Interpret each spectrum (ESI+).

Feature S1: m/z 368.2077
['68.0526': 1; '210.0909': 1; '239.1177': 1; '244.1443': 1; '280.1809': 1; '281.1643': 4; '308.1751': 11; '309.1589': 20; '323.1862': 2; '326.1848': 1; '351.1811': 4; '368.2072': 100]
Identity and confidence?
Likely formula C20H25N5O2 ([M+H]+, ion C20H26N5O2+). (p = 0.74). It comes off at 497 s.
Peak formulas, by exact mass: 281.1643 C18H21N2O+ (loss of C2H5N3O); 308.1751 C19H22N3O+ (loss of CH4N2O); 309.1589 C19H21N2O2+ (loss of CH5N3); 323.1862 C19H23N4O+ (loss of CH3NO); 351.1811 C20H23N4O2+ (loss of NH3); 368.2072 C20H26N5O2+ precursor

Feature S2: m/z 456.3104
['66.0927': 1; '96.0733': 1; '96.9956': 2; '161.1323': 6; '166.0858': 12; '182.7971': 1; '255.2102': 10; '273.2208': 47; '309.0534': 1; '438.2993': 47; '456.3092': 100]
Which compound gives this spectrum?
Likely formula C28H41NO4 ([M+H]+, ion C28H42NO4+). Likely class: Steroids and steroid derivatives. (p = 0.92). It comes off at 498 s.
Peak formulas, by exact mass: 161.1323 C12H17+; 166.0858 C9H12NO2+; 255.2102 C19H27+; 273.2208 C19H29O+; 438.2993 C28H40NO3+ (loss of H2O); 456.3092 C28H42NO4+ precursor
Chance of each structure for C28H41NO4 [M+H]+: CN(CC(O)c1ccc(O)c(O)c1)C1CCC2C3CC=C4CC(O)CCC4(C)C3CCC21C: 0.34; none of these: 0.66

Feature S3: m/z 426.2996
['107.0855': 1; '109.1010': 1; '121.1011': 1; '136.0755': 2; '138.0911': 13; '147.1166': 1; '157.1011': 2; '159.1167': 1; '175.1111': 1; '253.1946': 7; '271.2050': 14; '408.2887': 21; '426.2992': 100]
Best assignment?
Ion formula C27H40NO3+; adduct and structure open. Likely class: Steroids and steroid derivatives. (p = 1.00). It comes off at 502 s.
Peak formulas, by exact mass: 121.1011 C9H13+; 136.0755 C8H10NO+; 138.0911 C8H12NO+; 147.1166 C11H15+; 157.1011 C12H13+; 253.1946 C19H25+; 271.2050 C19H27O+; 408.2887 C27H38NO2+ (loss of H2O); 426.2992 C27H40NO3+ precursor

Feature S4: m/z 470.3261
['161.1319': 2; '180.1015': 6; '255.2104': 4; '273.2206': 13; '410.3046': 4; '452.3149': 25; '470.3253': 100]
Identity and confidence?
Ion formula C29H44NO4+; adduct and structure open. (p = 1.00). It comes off at 510 s.
Peak formulas, by exact mass: 161.1319 C12H17+; 180.1015 C10H14NO2+; 255.2104 C19H27+; 273.2206 C19H29O+; 410.3046 C27H40NO2+ (loss of C2H4O2); 452.3149 C29H42NO3+ (loss of H2O); 470.3253 C29H44NO4+ precursor

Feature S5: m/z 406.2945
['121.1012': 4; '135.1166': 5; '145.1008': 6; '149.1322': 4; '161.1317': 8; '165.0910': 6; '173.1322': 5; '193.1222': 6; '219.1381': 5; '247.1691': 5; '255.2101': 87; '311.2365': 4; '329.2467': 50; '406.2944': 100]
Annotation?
Ion formula C24H40NO4+; adduct and structure open. (p = 0.98). It comes off at 512 s.
Peak formulas, by exact mass: 121.1012 C9H13+; 135.1166 C10H15+; 145.1008 C11H13+; 149.1322 C11H17+; 161.1317 C12H17+; 165.0910 C10H13O2+; 173.1322 C13H17+; 193.1222 C12H17O2+; 219.1381 C14H19O2+; 247.1691 C16H23O2+; 255.2101 C19H27+; 311.2365 C22H31O+ (loss of C2H9NO3); 329.2467 C22H33O2+ (loss of C2H7NO2); 406.2944 C24H40NO4+ precursor
Chance of each structure for C24H36O4 [M+NH4]+: CC(=O)OC1CCC2(C)C(=CCC3C2CCC2(C)C(C(C)C(=O)O)CCC32)C1: 0.26; CC(=O)OC1CCC2(C)C(CCC3C2CCC2(C)C3CC3OC(=O)C(C)C32)C1 (in silico): 0.08; C=C1C(CC(=O)O)CC2C3CCC4CC(OC(C)=O)CCC4(C)C3CCC12C: 0.03; none of these: 0.63

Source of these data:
Sample origin: Solanum pseudoquina
MS platform: Q Exactive Plus
Study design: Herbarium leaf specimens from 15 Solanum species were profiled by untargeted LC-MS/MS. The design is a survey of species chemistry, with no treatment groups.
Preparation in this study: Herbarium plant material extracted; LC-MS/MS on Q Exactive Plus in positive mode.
Method: positive mode, Q Exactive Plus
Material: herbarium plant specimen
Study: RFA Herbarium Solanum samples 2018
Repository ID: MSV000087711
